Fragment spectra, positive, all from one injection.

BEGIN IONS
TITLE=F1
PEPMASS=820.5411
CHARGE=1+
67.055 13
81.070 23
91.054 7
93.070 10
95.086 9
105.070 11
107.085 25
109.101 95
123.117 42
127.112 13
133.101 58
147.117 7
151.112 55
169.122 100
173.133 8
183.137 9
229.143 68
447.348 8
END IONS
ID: The ion is C42H78NO14+. (p = 0.92). Retention time: 337 s.
Annotated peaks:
  67.055 C5H7+
  81.070 C6H9+
  91.054 C7H7+
  93.070 C7H9+
  95.086 C7H11+
  105.070 C8H9+
  107.085 C8H11+
  109.101 C8H13+
  123.117 C9H15+
  127.112 C8H15O+
  151.112 C10H15O+
  169.122 C10H17O2+
  173.133 C13H17+
  183.137 C11H19O2+
  229.143 C12H21O4+
  447.348 C28H47O4+

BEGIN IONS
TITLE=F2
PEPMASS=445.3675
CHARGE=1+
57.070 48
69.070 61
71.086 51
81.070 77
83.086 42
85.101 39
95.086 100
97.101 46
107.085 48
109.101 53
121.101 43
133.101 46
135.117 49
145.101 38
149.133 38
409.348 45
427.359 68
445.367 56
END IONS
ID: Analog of Ergosterol peroxide (CC(C)C(C)C=CC(C)C1CCC2C1(C)CCC1C23C=CC2(CC(O)CCC12C)OO3); mass difference +16.0313, +CH4. Ion C29H49O3+, neutral C29H48O3. Treat the relationship as a lead only. Retention time: 338 s.
Annotated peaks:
  57.070 C4H9+
  69.070 C5H9+
  71.086 C5H11+
  81.070 C6H9+
  83.086 C6H11+
  85.101 C6H13+
  95.086 C7H11+
  97.101 C7H13+
  107.085 C8H11+
  109.101 C8H13+
  135.117 C10H15+
  149.133 C11H17+
  409.348 C29H45O+
  427.359 C29H47O2+
  445.367 precursor

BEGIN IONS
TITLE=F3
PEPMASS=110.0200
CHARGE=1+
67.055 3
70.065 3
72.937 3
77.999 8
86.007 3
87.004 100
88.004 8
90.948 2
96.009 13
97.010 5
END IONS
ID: No confident match or formula. Retention time: 338 s.

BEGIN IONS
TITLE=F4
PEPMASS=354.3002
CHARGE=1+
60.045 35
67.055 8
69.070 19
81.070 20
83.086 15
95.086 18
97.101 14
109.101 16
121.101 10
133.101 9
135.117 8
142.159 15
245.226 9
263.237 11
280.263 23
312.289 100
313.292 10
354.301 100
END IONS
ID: The ion is C21H40NO3+. Class: Fatty Acyls. (p = 1.00). Retention time: 338 s.
Annotated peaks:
  60.045 C2H6NO+
  67.055 C5H7+
  69.070 C5H9+
  81.070 C6H9+
  83.086 C6H11+
  95.086 C7H11+
  97.101 C7H13+
  109.101 C8H13+
  135.117 C10H15+
  142.159 C9H20N+
  245.226 C18H29+
  263.237 C18H31O+
  280.263 C18H34NO+
  312.289 C19H38NO2+
  354.301 precursor

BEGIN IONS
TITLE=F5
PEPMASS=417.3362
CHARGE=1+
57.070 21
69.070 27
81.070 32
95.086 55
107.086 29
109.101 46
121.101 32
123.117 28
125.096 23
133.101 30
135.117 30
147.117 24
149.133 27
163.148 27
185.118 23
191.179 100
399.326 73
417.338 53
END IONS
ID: The ion is C27H45O3+. Class: Prenol lipids. (p = 0.98). Retention time: 338 s.
Annotated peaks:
  57.070 C4H9+
  69.070 C5H9+
  81.070 C6H9+
  95.086 C7H11+
  107.086 C8H11+
  109.101 C8H13+
  123.117 C9H15+
  125.096 C8H13O+
  135.117 C10H15+
  149.133 C11H17+
  163.148 C12H19+
  185.118 C10H17O3+
  191.179 C14H23+
  399.326 C27H43O2+
  417.338 precursor

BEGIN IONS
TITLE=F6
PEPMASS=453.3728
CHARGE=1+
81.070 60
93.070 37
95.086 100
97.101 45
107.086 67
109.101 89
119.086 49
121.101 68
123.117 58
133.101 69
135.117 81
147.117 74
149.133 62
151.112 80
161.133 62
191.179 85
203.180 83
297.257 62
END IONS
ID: The ion is C31H49O2+. Class: Prenol lipids. (p = 1.00). Retention time: 339 s.
Annotated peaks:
  81.070 C6H9+
  93.070 C7H9+
  95.086 C7H11+
  97.101 C7H13+
  107.086 C8H11+
  109.101 C8H13+
  119.086 C9H11+
  123.117 C9H15+
  135.117 C10H15+
  149.133 C11H17+
  151.112 C10H15O+
  161.133 C12H17+
  191.179 C14H23+
  203.180 C15H23+
  297.257 C22H33+

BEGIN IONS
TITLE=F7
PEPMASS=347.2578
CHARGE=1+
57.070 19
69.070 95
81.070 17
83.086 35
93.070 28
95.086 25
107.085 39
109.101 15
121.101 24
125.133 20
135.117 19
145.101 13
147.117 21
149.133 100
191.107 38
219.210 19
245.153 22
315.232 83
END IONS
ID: The ion is C22H35O3+. (p = 1.00). Retention time: 340 s.
Annotated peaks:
  57.070 C4H9+
  69.070 C5H9+
  81.070 C6H9+
  83.086 C6H11+
  93.070 C7H9+
  95.086 C7H11+
  107.085 C8H11+
  109.101 C8H13+
  125.133 C9H17+
  135.117 C10H15+
  149.133 C11H17+
  191.107 C12H15O2+
  219.210 C16H27+
  245.153 C16H21O2+
  315.232 C21H31O2+

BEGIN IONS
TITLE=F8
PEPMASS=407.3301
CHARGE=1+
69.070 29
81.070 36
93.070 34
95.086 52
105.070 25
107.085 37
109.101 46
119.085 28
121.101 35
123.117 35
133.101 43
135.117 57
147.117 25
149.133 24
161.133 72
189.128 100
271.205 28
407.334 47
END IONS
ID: Tentative composition C29H43O+. (p = 0.70). Retention time: 340 s.
Annotated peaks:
  69.070 C5H9+
  81.070 C6H9+
  93.070 C7H9+
  95.086 C7H11+
  105.070 C8H9+
  107.085 C8H11+
  109.101 C8H13+
  119.085 C9H11+
  123.117 C9H15+
  135.117 C10H15+
  149.133 C11H17+
  161.133 C12H17+
  189.128 C13H17O+
  271.205 C19H27O+
  407.334 precursor

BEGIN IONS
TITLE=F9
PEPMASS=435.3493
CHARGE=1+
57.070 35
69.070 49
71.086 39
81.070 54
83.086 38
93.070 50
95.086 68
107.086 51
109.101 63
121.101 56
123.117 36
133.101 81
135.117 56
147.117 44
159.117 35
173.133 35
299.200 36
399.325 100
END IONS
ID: The ion is C27H47O4+. Class: Steroids and steroid derivatives. (p = 1.00). Retention time: 341 s.
Annotated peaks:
  57.070 C4H9+
  69.070 C5H9+
  71.086 C5H11+
  81.070 C6H9+
  83.086 C6H11+
  93.070 C7H9+
  95.086 C7H11+
  107.086 C8H11+
  109.101 C8H13+
  123.117 C9H15+
  135.117 C10H15+
  173.133 C13H17+
  399.325 C27H43O2+

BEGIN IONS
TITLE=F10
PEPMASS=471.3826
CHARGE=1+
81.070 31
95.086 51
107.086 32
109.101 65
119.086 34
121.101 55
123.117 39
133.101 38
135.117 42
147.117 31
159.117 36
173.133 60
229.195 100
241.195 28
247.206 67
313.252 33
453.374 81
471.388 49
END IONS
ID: Likely formula C31H50O3 ([M+H]+, ion C31H51O3+). Class: Prenol lipids. (p = 0.85). Retention time: 341 s.
Ranked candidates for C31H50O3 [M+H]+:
  Eburicoic acid, C=C(CCC(C(=O)O)C1CCC2(C)C3=C(CCC12C)C1(C)CCC(O)C(C)(C)C1CC3)C(C)C (0.31)
  COC(=O)C(CCC=C(C)C)C1CCC2(C)C3=C(CCC12C)C1(C)CCC(O)C(C)(C)C1CC3 (0.15)
  C=C(CCC(OC=O)C1CCC2(C)C3=C(CCC12C)C1(C)CCC(O)C(C)(C)C1CC3)C(C)C (0.05)
  something else (0.49)
Annotated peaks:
  81.070 C6H9+
  95.086 C7H11+
  107.086 C8H11+
  109.101 C8H13+
  119.086 C9H11+
  123.117 C9H15+
  135.117 C10H15+
  173.133 C13H17+
  229.195 C17H25+
  241.195 C18H25+
  247.206 C17H27O+
  313.252 C22H33O+
  453.374 C31H49O2+
  471.388 precursor

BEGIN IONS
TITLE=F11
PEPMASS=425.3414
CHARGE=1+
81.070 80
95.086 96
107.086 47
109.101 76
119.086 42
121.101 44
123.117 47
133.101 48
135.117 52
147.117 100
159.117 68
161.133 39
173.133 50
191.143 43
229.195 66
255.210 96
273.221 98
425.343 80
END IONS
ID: The ion is C29H45O2+. Class: Steroids and steroid derivatives. (p = 0.98). Retention time: 341 s.
Annotated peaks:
  81.070 C6H9+
  95.086 C7H11+
  107.086 C8H11+
  109.101 C8H13+
  119.086 C9H11+
  123.117 C9H15+
  135.117 C10H15+
  161.133 C12H17+
  173.133 C13H17+
  191.143 C13H19O+
  229.195 C17H25+
  255.210 C19H27+
  273.221 C19H29O+
  425.343 precursor

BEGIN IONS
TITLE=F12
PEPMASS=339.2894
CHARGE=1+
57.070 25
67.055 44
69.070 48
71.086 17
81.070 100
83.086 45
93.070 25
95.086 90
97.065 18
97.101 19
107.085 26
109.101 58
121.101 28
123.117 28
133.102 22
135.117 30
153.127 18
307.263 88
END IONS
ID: The ion is C21H39O3+. Class: Glycerolipids. (p = 1.00). Retention time: 343 s.
Annotated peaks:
  57.070 C4H9+
  67.055 C5H7+
  69.070 C5H9+
  71.086 C5H11+
  81.070 C6H9+
  83.086 C6H11+
  93.070 C7H9+
  95.086 C7H11+
  97.065 C6H9O+
  97.101 C7H13+
  107.085 C8H11+
  109.101 C8H13+
  123.117 C9H15+
  135.117 C10H15+
  153.127 C10H17O+
  307.263 C20H35O2+

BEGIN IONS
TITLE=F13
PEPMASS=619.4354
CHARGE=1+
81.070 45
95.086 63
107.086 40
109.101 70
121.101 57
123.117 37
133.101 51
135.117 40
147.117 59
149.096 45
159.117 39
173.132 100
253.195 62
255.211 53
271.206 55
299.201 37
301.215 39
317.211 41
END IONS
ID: The ion is C40H59O5+. Class: Prenol lipids. (p = 0.94). Retention time: 343 s.
Annotated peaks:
  81.070 C6H9+
  95.086 C7H11+
  107.086 C8H11+
  109.101 C8H13+
  123.117 C9H15+
  135.117 C10H15+
  149.096 C10H13O+
  173.132 C13H17+
  253.195 C19H25+
  255.211 C19H27+
  271.206 C19H27O+
  299.201 C20H27O2+
  301.215 C20H29O2+
  317.211 C20H29O3+

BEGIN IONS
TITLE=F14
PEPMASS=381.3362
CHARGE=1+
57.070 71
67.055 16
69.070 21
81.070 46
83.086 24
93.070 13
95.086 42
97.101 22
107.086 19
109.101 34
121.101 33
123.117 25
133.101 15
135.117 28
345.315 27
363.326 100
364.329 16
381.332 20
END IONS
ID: The ion is C24H45O3+. Class: Fatty Acyls. (p = 0.99). Retention time: 346 s.
Annotated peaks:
  57.070 C4H9+
  67.055 C5H7+
  69.070 C5H9+
  81.070 C6H9+
  83.086 C6H11+
  93.070 C7H9+
  95.086 C7H11+
  97.101 C7H13+
  107.086 C8H11+
  109.101 C8H13+
  123.117 C9H15+
  135.117 C10H15+
  345.315 C24H41O+
  363.326 C24H43O2+

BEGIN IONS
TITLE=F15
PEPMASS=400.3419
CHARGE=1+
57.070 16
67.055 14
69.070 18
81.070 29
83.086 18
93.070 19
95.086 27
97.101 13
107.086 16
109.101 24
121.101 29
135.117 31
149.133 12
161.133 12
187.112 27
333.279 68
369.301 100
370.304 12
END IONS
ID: The ion is C23H46NO4+. (p = 1.00). Retention time: 348 s.
Annotated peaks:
  57.070 C4H9+
  67.055 C5H7+
  69.070 C5H9+
  81.070 C6H9+
  83.086 C6H11+
  93.070 C7H9+
  95.086 C7H11+
  97.101 C7H13+
  107.086 C8H11+
  109.101 C8H13+
  135.117 C10H15+
  149.133 C11H17+
  161.133 C12H17+
  187.112 C13H15O+
  333.279 C22H37O2+
  369.301 C22H41O4+

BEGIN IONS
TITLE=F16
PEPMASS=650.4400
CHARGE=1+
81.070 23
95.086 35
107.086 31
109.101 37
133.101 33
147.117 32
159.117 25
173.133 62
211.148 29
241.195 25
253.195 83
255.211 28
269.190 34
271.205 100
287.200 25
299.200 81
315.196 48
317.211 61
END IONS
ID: The ion is C40H60NO6+. (p = 0.94). Retention time: 348 s.
Annotated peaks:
  81.070 C6H9+
  95.086 C7H11+
  107.086 C8H11+
  109.101 C8H13+
  173.133 C13H17+
  211.148 C16H19+
  241.195 C18H25+
  253.195 C19H25+
  255.211 C19H27+
  269.190 C19H25O+
  271.205 C19H27O+
  287.200 C19H27O2+
  299.200 C20H27O2+
  315.196 C20H27O3+
  317.211 C20H29O3+

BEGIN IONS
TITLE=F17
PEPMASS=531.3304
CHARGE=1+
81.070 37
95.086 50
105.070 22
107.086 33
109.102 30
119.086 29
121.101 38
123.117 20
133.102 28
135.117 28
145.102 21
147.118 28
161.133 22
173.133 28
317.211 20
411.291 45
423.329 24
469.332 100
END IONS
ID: Tentative composition C31H47O7+. (p = 0.70). Retention time: 349 s.
Annotated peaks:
  81.070 C6H9+
  95.086 C7H11+
  105.070 C8H9+
  107.086 C8H11+
  109.102 C8H13+
  119.086 C9H11+
  123.117 C9H15+
  135.117 C10H15+
  161.133 C12H17+
  173.133 C13H17+
  317.211 C20H29O3+
  411.291 C27H39O3+
  469.332 C30H45O4+

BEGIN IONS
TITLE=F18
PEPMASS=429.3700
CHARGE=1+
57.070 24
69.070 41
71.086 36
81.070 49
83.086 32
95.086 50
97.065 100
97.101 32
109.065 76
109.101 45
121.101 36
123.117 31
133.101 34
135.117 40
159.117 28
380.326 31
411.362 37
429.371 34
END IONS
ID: Likely formula C29H48O2 ([M+H]+, ion C29H49O2+). Class: Steroids and steroid derivatives. (p = 0.96). Retention time: 350 s.
Annotated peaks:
  57.070 C4H9+
  69.070 C5H9+
  71.086 C5H11+
  81.070 C6H9+
  83.086 C6H11+
  95.086 C7H11+
  97.065 C6H9O+
  97.101 C7H13+
  109.065 C7H9O+
  109.101 C8H13+
  123.117 C9H15+
  135.117 C10H15+
  411.362 C29H47O+
  429.371 precursor

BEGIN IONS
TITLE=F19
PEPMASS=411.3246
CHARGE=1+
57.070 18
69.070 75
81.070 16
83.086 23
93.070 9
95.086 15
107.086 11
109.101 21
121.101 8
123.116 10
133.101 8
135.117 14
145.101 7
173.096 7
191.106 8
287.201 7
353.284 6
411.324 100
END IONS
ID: Likely formula C28H42O2 ([M+H]+, ion C28H43O2+). Class: Steroids and steroid derivatives. (p = 0.77). Retention time: 350 s.
Ranked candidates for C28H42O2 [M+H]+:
  cyathisterone, CC(C)C(C)C=CC(C)C1CCC2C3=CC(=O)C4CC(=O)CCC4(C)C3CCC21C (0.08)
  CC(C)C(C)C=CC(C)C1CCC2C3=CC=C4CC(O)CCC4(C)C3C(=O)CC21C (0.04)
  something else (0.88)
Annotated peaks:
  57.070 C4H9+
  69.070 C5H9+
  81.070 C6H9+
  83.086 C6H11+
  93.070 C7H9+
  95.086 C7H11+
  107.086 C8H11+
  109.101 C8H13+
  123.116 C9H15+
  135.117 C10H15+
  173.096 C12H13O+
  191.106 C12H15O2+
  287.201 C19H27O2+
  353.284 C25H37O+
  411.324 precursor

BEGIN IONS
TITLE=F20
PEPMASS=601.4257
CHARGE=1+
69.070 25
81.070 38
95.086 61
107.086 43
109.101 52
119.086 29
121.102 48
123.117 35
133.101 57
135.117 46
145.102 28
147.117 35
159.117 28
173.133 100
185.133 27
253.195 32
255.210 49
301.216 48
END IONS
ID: The ion is C40H57O4+. (p = 1.00). Retention time: 351 s.
Ranked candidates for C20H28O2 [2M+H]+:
  dehydroabietic acid, CC(C)c1ccc2c(c1)CCC1C(C)(C(=O)O)CCCC21C (0.26)
  CC(C)c1ccc2c(c1)CCC1C(C)(OC=O)CCCC21C (0.04)
  something else (0.70)
Annotated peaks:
  69.070 C5H9+
  81.070 C6H9+
  95.086 C7H11+
  107.086 C8H11+
  109.101 C8H13+
  119.086 C9H11+
  123.117 C9H15+
  135.117 C10H15+
  173.133 C13H17+
  185.133 C14H17+
  253.195 C19H25+
  255.210 C19H27+
  301.216 C20H29O2+

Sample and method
Source given for the study: environmental samples
Acquired on: Q Exactive
Preparation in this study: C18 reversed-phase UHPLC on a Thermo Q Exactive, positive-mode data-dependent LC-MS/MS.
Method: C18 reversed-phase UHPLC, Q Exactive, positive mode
Dataset: EMP 500 Metabolomics
Repository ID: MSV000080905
